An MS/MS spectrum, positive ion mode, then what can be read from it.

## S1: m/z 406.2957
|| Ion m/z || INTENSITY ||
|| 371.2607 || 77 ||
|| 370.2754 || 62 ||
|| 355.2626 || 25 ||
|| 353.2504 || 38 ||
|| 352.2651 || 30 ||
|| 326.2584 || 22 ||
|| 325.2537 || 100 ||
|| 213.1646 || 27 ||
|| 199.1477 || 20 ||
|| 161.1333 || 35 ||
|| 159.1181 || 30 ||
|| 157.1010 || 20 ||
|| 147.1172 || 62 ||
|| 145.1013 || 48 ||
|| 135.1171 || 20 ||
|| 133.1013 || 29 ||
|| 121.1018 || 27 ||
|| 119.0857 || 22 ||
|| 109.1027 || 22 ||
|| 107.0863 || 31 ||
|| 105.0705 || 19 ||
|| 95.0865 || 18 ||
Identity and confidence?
Main product ions: 371.2607 C24H35O3+, 370.2754 C24H36NO2+, 325.2537 C23H33O+, 147.1172 C11H15+. Tentative composition C24H40NO4+. Class: Steroids and steroid derivatives. (p = 0.73). It comes off at 343 s.

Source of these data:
Sample origin: Homo sapiens
MS platform: impact
Material: feces
Clinical group: healthy
Method: C18 reverse phase, positive ESI, Bruker Maxis Impact
Extract: methanol-water (1:1)
Data set: SEED Grants - - Fecal
